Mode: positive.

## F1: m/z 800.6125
109.1055 Th / 237
119.0863 Th / 261
136.1205 Th / 343
263.2395 Th / 329
659.5930 Th / 10000
660.5948 Th / 5376 C42H78NO4+
661.5996 Th / 1157
671.4619 Th / 220
673.6287 Th / 275
PE 40:2, C45H86NO8P, [M+H]+; phosphatidylethanolamine by its class-specific fragments. tR 5.5 min. Collision energy 20.

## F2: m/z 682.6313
109.1030 Th / 366
245.2262 Th / 716 C18H29+
250.2567 Th / 349
262.2540 Th / 4341 C18H32N+
263.2335 Th / 581
263.2555 Th / 955
280.2644 Th / 3672 C18H34NO+
281.2673 Th / 819
298.2757 Th / 1902 C18H36NO2+
384.3834 Th / 528 C24H50NO2+
426.3886 Th / 484
646.6108 Th / 2235 C42H80NO3+ (2 H2O lost)
647.6151 Th / 1063
648.6161 Th / 346
664.6204 Th / 10000 C42H82NO4+ (H2O lost)
665.6246 Th / 4673
666.6264 Th / 1176
682.6340 Th / 3643 C42H84NO5+ (precursor)
Ion formula C42H84NO5+; adduct and structure open. Class: Sphingolipids. tR 5.6 min. Collision energy 20.

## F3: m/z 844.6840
121.1026 Th / 670 C9H13+
262.2515 Th / 2357 C18H32N+
263.2348 Th / 1149 C18H31O+
263.2568 Th / 908
280.2632 Th / 4299 C18H34NO+
646.6089 Th / 1726 C42H80NO3+
647.6230 Th / 728
659.6057 Th / 2581
660.5972 Th / 888
663.5835 Th / 693 C38H79O8+
664.5845 Th / 1355 C41H78NO5+
664.6271 Th / 9473 C42H82NO4+
665.6258 Th / 4683 C46H81O2+
666.6275 Th / 897
682.6300 Th / 10000 C42H84NO5+
683.6297 Th / 4802 C46H83O3+
684.6109 Th / 640 C41H82NO6+
684.6376 Th / 974
C48H94NO10+; most likely C48H93NO10 as [M+H]+. No structure assigned. Class: Sphingolipids. tR 5.4 min. Collision energy 20.

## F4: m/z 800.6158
119.0917 Th / 200
123.1166 Th / 544 C9H15+
175.1500 Th / 241
263.2412 Th / 381
276.0132 Th / 537
659.5275 Th / 202
659.5959 Th / 10000 C43H79O4+
660.5911 Th / 4763
660.6262 Th / 2324
661.3875 Th / 289
661.5694 Th / 403
661.6014 Th / 1392
673.5936 Th / 518
800.6156 Th / 734 C45H87NO8P+ (precursor)
[M+H]+ of PE 40:2, C45H86NO8P (rule-based lipid annotation). tR 5.6 min. Collision energy 20.

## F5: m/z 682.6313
133.1022 Th / 404 C10H13+
245.2252 Th / 373
262.2537 Th / 4717 C18H32N+
263.2383 Th / 826 C18H31O+
263.2567 Th / 957
280.2644 Th / 4390 C18H34NO+
281.2674 Th / 844
298.2722 Th / 2155 C18H36NO2+
299.2802 Th / 513
384.3859 Th / 570 C24H50NO2+
628.5828 Th / 405 C38H78NO5+ (C4H6 lost)
646.6122 Th / 2673 C42H80NO3+ (2 H2O lost)
647.6202 Th / 1172
648.6194 Th / 398
664.6196 Th / 10000 C42H82NO4+ (H2O lost)
665.6230 Th / 5571
666.6320 Th / 1271
682.6302 Th / 4004 C42H84NO5+ (precursor)
Ion formula C42H84NO5+; adduct and structure open. Class: Sphingolipids. tR 5.6 min. Collision energy 20.

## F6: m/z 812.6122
109.1046 Th / 326
109.1155 Th / 522
121.1028 Th / 349
123.1184 Th / 202
149.1372 Th / 307
184.0755 Th / 1199 C12H10NO+
452.4369 Th / 686
671.5955 Th / 10000 C44H79O4+
672.6052 Th / 3604 C40H83NO4P+
673.5856 Th / 471 C40H82O5P+
673.6164 Th / 535 C44H81O4+
685.5089 Th / 543
685.6144 Th / 3806 C45H81O4+
686.6086 Th / 898 C44H80NO4+
686.6509 Th / 218
812.6192 Th / 384 C46H87NO8P+ (precursor)
Ion formula C46H87NO8P+; adduct and structure open. Class: Glycerophospholipids. tR 5.5 min. Collision energy 20.

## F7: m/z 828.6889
262.2538 Th / 3259 C18H32N+
263.2366 Th / 443 C18H31O+
263.2589 Th / 1940
280.2553 Th / 727
280.2662 Th / 1722 C18H34NO+
298.2751 Th / 897 C18H36NO2+
316.2892 Th / 695
368.3867 Th / 829 C24H50NO+
630.5883 Th / 1159
631.6292 Th / 837
647.6068 Th / 807 C46H79O+
648.6284 Th / 7671 C42H82NO3+
649.6420 Th / 3691 C43H85O3+
666.6328 Th / 10000
667.6231 Th / 945 C42H83O5+
667.6507 Th / 2026
668.6607 Th / 590 C42H86NO4+
809.6824 Th / 2075
Lipid HexCer 42:1;O3 (C48H93NO9, [M+H]+); chains and positions are not fixed. tR 5.4 min. Collision energy 20.

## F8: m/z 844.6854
245.2312 Th / 427
262.2422 Th / 615
262.2568 Th / 1022
263.2420 Th / 507
280.2642 Th / 1934 C18H34NO+
298.2707 Th / 997
628.5864 Th / 507 C38H78NO5+
646.6141 Th / 1625 C42H80NO3+
647.6108 Th / 448 C46H79O+
659.6147 Th / 652 C40H83O6+
660.5910 Th / 551
664.6210 Th / 8008 C42H82NO4+
665.5833 Th / 979 C45H77O3+
665.6254 Th / 3608
666.6323 Th / 739
682.6342 Th / 10000 C42H84NO5+
683.6358 Th / 4810
684.6390 Th / 916
C48H94NO10+; most likely C48H93NO10 as [M+H]+. No structure assigned. Class: Sphingolipids. tR 5.3 min. Collision energy 20.

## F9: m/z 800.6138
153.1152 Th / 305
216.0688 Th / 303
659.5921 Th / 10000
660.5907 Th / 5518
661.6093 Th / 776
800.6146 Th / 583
[M+H]+ of PE 40:2, C45H86NO8P (rule-based lipid annotation). Sum composition; the individual chains are not resolved. tR 5.6 min. Collision energy 20.

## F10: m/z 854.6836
121.1003 Th / 1149 C9H13+
147.1194 Th / 1475
159.1179 Th / 1089 C12H15+
161.1344 Th / 1223
175.1473 Th / 1097 C13H19+
187.1507 Th / 1113
261.2106 Th / 1256
305.2452 Th / 1328 C20H33O2+
351.2299 Th / 2281 C24H31O2+
369.2408 Th / 5894 C24H33O3+
387.2531 Th / 7441 C24H35O4+
388.2552 Th / 1714
397.3829 Th / 10000 C29H49+
398.3867 Th / 2634
405.2668 Th / 6992
406.2618 Th / 1733 C23H36NO5+
423.2754 Th / 3218 C24H39O6+
854.6772 Th / 1232 C53H92NO7+ (precursor)
Ion formula C53H92NO7+; adduct and structure open. Class: Steroids and steroid derivatives. tR 5.6 min. Collision energy 20.

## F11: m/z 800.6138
123.1190 Th / 264
477.3093 Th / 355
659.5950 Th / 10000 C43H79O4+
660.5948 Th / 4102 C42H78NO4+
660.6179 Th / 1456
661.5806 Th / 493 C42H77O5+
661.6205 Th / 489
Fragments are those of a phosphatidylethanolamine. Mass fits PE 40:2, C45H86NO8P, as [M+H]+. Sum composition; the individual chains are not resolved. tR 5.6 min. Collision energy 20.

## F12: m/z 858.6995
245.2283 Th / 328
262.2561 Th / 1759
263.2357 Th / 643 C18H31O+
263.2517 Th / 457
280.2644 Th / 2114 C18H34NO+
298.2770 Th / 1093 C18H36NO2+
642.6152 Th / 414
660.6257 Th / 1221 C43H82NO3+
661.6355 Th / 620
678.6375 Th / 9126 C43H84NO4+
679.6391 Th / 3398
679.6635 Th / 1526 C44H87O4+
680.6371 Th / 891 C46H82NO2+
680.6623 Th / 437 C43H86NO4+
696.6477 Th / 10000 C43H86NO5+
697.6525 Th / 4548
698.6242 Th / 365
698.6589 Th / 970
C49H96NO10+; most likely C49H95NO10 as [M+H]+. No structure assigned. tR 5.5 min. Collision energy 20.

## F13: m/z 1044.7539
125.1276 Th / 1177
243.2160 Th / 1722
261.2238 Th / 4309 C18H29O+
262.2369 Th / 399
335.2621 Th / 9688
336.2644 Th / 2155
419.2630 Th / 1044 C21H39O8+
425.4005 Th / 10000 C27H53O3+
426.3917 Th / 1799 C26H52NO3+
426.4103 Th / 1908 C30H52N+
427.3979 Th / 665
685.6025 Th / 4663 C41H81O7+
686.6187 Th / 3044
703.6135 Th / 9219 C41H83O8+
703.6563 Th / 1213 C46H87O4+
704.6214 Th / 3333 C44H82NO5+
704.6512 Th / 1101 C45H86NO4+
705.6270 Th / 806
The ion is best explained as C57H106NO15+. tR 5.5 min. Collision energy 20.

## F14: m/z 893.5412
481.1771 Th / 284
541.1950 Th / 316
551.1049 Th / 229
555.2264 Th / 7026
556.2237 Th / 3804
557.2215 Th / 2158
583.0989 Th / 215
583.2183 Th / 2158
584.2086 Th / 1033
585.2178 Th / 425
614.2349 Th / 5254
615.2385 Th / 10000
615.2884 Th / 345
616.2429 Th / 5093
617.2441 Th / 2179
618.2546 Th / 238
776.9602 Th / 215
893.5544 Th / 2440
No confident match or formula. tR 5.3 min. Collision energy 20.

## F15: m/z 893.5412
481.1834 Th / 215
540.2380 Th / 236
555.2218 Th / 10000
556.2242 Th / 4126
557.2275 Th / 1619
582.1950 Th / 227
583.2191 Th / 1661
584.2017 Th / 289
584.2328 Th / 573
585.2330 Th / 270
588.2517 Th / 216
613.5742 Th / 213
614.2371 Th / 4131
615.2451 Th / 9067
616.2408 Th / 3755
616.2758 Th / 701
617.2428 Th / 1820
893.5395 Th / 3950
No annotation. tR 5.3 min. Collision energy 20.

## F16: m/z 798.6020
109.0998 Th / 453 C8H13+
119.0850 Th / 254
123.1187 Th / 310
137.1328 Th / 295
149.1390 Th / 224
203.1649 Th / 934 C11H23O3+
204.1457 Th / 229
344.2838 Th / 335
637.5447 Th / 213
657.5482 Th / 1653 C42H73O5+
657.5827 Th / 10000 C43H77O4+
658.5627 Th / 3252
658.5953 Th / 3611
659.5829 Th / 441
660.5494 Th / 340
660.5991 Th / 330
671.5811 Th / 508
671.6097 Th / 493
[M+H]+ of PE 40:3, C45H84NO8P (rule-based lipid annotation). Sum composition; the individual chains are not resolved. tR 5.3 min. Collision energy 20.

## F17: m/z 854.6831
147.1215 Th / 1643
149.1335 Th / 1412 C11H17+
173.1306 Th / 1870 C13H17+
218.1940 Th / 1379
261.2271 Th / 1803
301.2200 Th / 1898
303.2364 Th / 1735
351.2371 Th / 1372 C17H35O7+
369.2310 Th / 1313
369.2454 Th / 4004
387.2556 Th / 6802
388.2616 Th / 1716
397.3830 Th / 10000 C29H49+
398.3871 Th / 2695
405.2661 Th / 6274
406.2702 Th / 1667
423.2852 Th / 1394 C28H39O3+
854.6882 Th / 1367 C53H92NO7+ (precursor)
Ion formula C53H92NO7+; adduct and structure open. Class: Steroids and steroid derivatives. tR 5.6 min. Collision energy 20.

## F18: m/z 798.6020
109.1022 Th / 259
123.0856 Th / 219
191.1031 Th / 249
304.2686 Th / 355
335.2749 Th / 319
398.3808 Th / 222
657.5436 Th / 1550
657.5815 Th / 10000 C43H77O4+
658.5513 Th / 805 C38H77NO5P+
658.5912 Th / 3359
659.5931 Th / 854
659.6224 Th / 818
671.5767 Th / 582
671.6064 Th / 314
672.6105 Th / 329
798.6121 Th / 448
Fragments are those of a phosphatidylethanolamine. Mass fits PE 40:3, C45H84NO8P, as [M+H]+. Sum composition; the individual chains are not resolved. tR 5.3 min. Collision energy 20.

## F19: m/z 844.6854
245.2240 Th / 972 C18H29+
262.2532 Th / 2178 C18H32N+
263.2448 Th / 878
263.2596 Th / 288
280.2368 Th / 293
280.2644 Th / 2563 C18H34NO+
281.2662 Th / 539
298.2777 Th / 1154
384.3826 Th / 380
646.6094 Th / 1694 C42H80NO3+
647.6158 Th / 977 C46H79O+
664.6221 Th / 9541 C42H82NO4+
665.6285 Th / 4519
666.6286 Th / 1067
682.6340 Th / 10000 C42H84NO5+
683.6364 Th / 4331
684.6467 Th / 925 C42H86NO5+
844.6793 Th / 591 C48H94NO10+ (precursor)
C48H94NO10+; most likely C48H93NO10 as [M+H]+. No structure assigned. Class: Sphingolipids. tR 5.3 min. Collision energy 20.

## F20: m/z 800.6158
109.1032 Th / 381
123.1187 Th / 871
134.1091 Th / 251
175.1500 Th / 212
306.2940 Th / 469
337.2721 Th / 286
398.3744 Th / 486
399.3586 Th / 271
659.5701 Th / 3689 C39H80O5P+
659.5938 Th / 10000 C43H79O4+
660.5765 Th / 1733
660.6048 Th / 4353 C39H83NO4P+
661.5969 Th / 1175
662.6131 Th / 404
674.6175 Th / 251
800.6140 Th / 724 C45H87NO8P+ (precursor)
Level 3: PE 40:2 | C45H86NO8P | [M+H]+. Only the total of carbons and double bonds is known. tR 5.6 min. Collision energy 20.

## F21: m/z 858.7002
245.2285 Th / 494 C18H29+
262.2560 Th / 1188
263.2452 Th / 497
280.2673 Th / 2214
298.2741 Th / 687 C18H36NO2+
660.6240 Th / 1664 C43H82NO3+
661.6176 Th / 582 C43H81O4+
662.6212 Th / 488 C46H80NO+
672.5906 Th / 618
673.5995 Th / 480 C40H81O7+
678.6407 Th / 10000 C43H84NO4+
679.6403 Th / 4441 C47H83O2+
680.6358 Th / 695 C46H82NO2+
680.6718 Th / 534 C47H86NO+
696.6475 Th / 9170 C43H86NO5+
697.6326 Th / 1362 C43H85O6+
697.6557 Th / 4233
698.6573 Th / 1458
C49H96NO10+; most likely C49H95NO10 as [M+H]+. No structure assigned. Class: Sphingolipids. tR 5.5 min. Collision energy 20.

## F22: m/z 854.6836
109.1016 Th / 1498 C8H13+
121.1023 Th / 1930 C9H13+
161.1336 Th / 1740 C12H17+
209.1213 Th / 1874
261.2266 Th / 1825
279.2310 Th / 2754 C18H31O2+
289.1714 Th / 1466
291.2243 Th / 1735
369.2270 Th / 2163 C20H33O6+
369.2463 Th / 5176
387.2512 Th / 10000 C24H35O4+
388.2602 Th / 1973
397.3828 Th / 9893 C29H49+
398.3836 Th / 3713
405.2656 Th / 8564 C24H37O5+
406.2693 Th / 1836
424.2705 Th / 1664 C23H38NO6+
854.6838 Th / 2686 C53H92NO7+ (precursor)
Ion formula C53H92NO7+; adduct and structure open. tR 5.6 min. Collision energy 20.

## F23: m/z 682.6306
119.0893 Th / 369
121.1030 Th / 442 C9H13+
245.2258 Th / 707 C18H29+
262.2539 Th / 4543 C18H32N+
263.2379 Th / 867 C18H31O+
263.2518 Th / 927
280.2633 Th / 4070 C18H34NO+
281.2656 Th / 693
298.2724 Th / 1721 C18H36NO2+
299.2811 Th / 377
384.3842 Th / 815 C24H50NO2+
646.6111 Th / 2766 C42H80NO3+ (2 H2O lost)
647.6150 Th / 1065
664.6189 Th / 10000 C42H82NO4+ (H2O lost)
665.6273 Th / 4304
666.6125 Th / 533
666.6439 Th / 674
682.6341 Th / 3821 C42H84NO5+ (precursor)
Ion formula C42H84NO5+; adduct and structure open. Class: Sphingolipids. tR 5.6 min. Collision energy 20.

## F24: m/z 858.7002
262.2432 Th / 1575
262.2654 Th / 336
263.2376 Th / 1470 C18H31O+
263.2658 Th / 330
280.2643 Th / 1464 C18H34NO+
281.2723 Th / 496
298.2748 Th / 414 C18H36NO2+
299.2746 Th / 346
660.6022 Th / 414
660.6377 Th / 683 C47H82N+
661.6467 Th / 693 C44H85O3+
678.6359 Th / 8179 C43H84NO4+
679.6185 Th / 1182 C43H83O5+
679.6503 Th / 3738
680.6522 Th / 471
696.6462 Th / 10000 C43H86NO5+
697.6580 Th / 4978
698.6438 Th / 581 C46H84NO3+
C49H96NO10+; most likely C49H95NO10 as [M+H]+. No structure assigned. Class: Sphingolipids. tR 5.5 min. Collision energy 20.

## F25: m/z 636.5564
109.1034 Th / 2354
111.0798 Th / 688 C7H11O+
121.1017 Th / 768 C9H13+
131.0859 Th / 1105 C10H11+
135.1214 Th / 1825
149.1312 Th / 1361 C11H17+
159.1171 Th / 5312 C12H15+
261.2191 Th / 1760 C18H29O+
262.2188 Th / 1041 C17H28NO+
317.2385 Th / 753
335.2586 Th / 4177 C21H35O3+
336.2518 Th / 816 C20H34NO3+
336.2632 Th / 1814
341.3026 Th / 6147 C21H41O3+
341.3245 Th / 1296
601.5155 Th / 10000 C39H69O4+ (H2O + NH3 lost)
602.5189 Th / 5234 C38H68NO4+ (CH6O lost)
603.5137 Th / 1665
Ion formula C39H74NO5+; adduct and structure open. Class: Glycerolipids. tR 5.3 min. Collision energy 20.

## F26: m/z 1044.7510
145.0484 Th / 502 C6H9O4+
189.1660 Th / 806
261.2148 Th / 1692
261.2271 Th / 3066
317.2527 Th / 801
335.2623 Th / 10000
336.2592 Th / 1064
425.3971 Th / 9834 C27H53O3+
426.4024 Th / 3945
481.2360 Th / 715 C32H33O4+
675.4774 Th / 624
685.5920 Th / 2466 C41H81O7+
685.6290 Th / 2644 C42H85O6+
686.6144 Th / 3230 C44H80NO4+
687.6222 Th / 552 C45H83O4+
703.6166 Th / 6118 C45H83O5+
704.6235 Th / 3513 C44H82NO5+
705.6227 Th / 1613
The ion is best explained as C57H106NO15+. tR 5.5 min. Collision energy 20.

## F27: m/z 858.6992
262.2422 Th / 549
263.2411 Th / 663
263.2577 Th / 1425
280.2589 Th / 2664
440.4125 Th / 1841 C27H54NO3+
642.6262 Th / 487
660.6045 Th / 593
661.6198 Th / 646 C43H81O4+
673.5919 Th / 1009 C40H81O7+
673.6384 Th / 478 C41H85O6+
674.6057 Th / 487
678.6387 Th / 10000 C43H84NO4+
679.6349 Th / 6963 C47H83O2+
680.6577 Th / 1161 C43H86NO4+
693.9406 Th / 1593
696.6478 Th / 9307 C43H86NO5+
697.6541 Th / 5142 C47H85O3+
698.6583 Th / 938
C49H96NO10+; most likely C49H95NO10 as [M+H]+. No structure assigned. Class: Sphingolipids. tR 5.6 min. Collision energy 20.

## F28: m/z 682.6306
119.0874 Th / 403 C9H11+
121.1038 Th / 461
233.2291 Th / 435
245.2366 Th / 856
262.2539 Th / 5557 C18H32N+
263.2394 Th / 1036 C18H31O+
263.2591 Th / 1859
280.2649 Th / 4812 C18H34NO+
281.2706 Th / 952
298.2746 Th / 2043 C18H36NO2+
384.3876 Th / 795 C24H50NO2+
646.6068 Th / 2247 C42H80NO3+ (2 H2O lost)
647.6127 Th / 907
664.6244 Th / 10000 C42H82NO4+ (H2O lost)
665.6298 Th / 5728
666.6153 Th / 930
666.6394 Th / 1245
682.6341 Th / 3677 C42H84NO5+ (precursor)
C42H84NO5+; most likely C42H83NO5 as [M+H]+. No structure assigned. tR 5.6 min. Collision energy 20.

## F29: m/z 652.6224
219.2151 Th / 536
241.2431 Th / 361
262.2561 Th / 3027
263.2442 Th / 654
280.2598 Th / 3281
281.2575 Th / 372
298.2745 Th / 2346 C18H36NO2+
316.2869 Th / 1731 C18H38NO3+
354.3669 Th / 1567
354.3827 Th / 798
355.3727 Th / 405
616.5909 Th / 654
634.6103 Th / 10000 C41H80NO3+ (H2O lost)
635.6029 Th / 1989 C41H79O4+ (NH3 lost)
635.6215 Th / 3894
635.7515 Th / 423
636.5963 Th / 896 C40H78NO4+ (CH4 lost)
652.6252 Th / 2510 C41H82NO4+ (precursor)
C41H82NO4+; most likely C41H81NO4 as [M+H]+. No structure assigned. Class: Sphingolipids. tR 5.6 min. Collision energy 20.

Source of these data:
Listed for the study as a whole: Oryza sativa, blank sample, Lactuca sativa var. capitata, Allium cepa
Mass spectrometer: Waters Xevo G2 Q-Tof
Sample metadata: tissue: pericarp; organism: Cucurbita pepo var. melopepo
Study: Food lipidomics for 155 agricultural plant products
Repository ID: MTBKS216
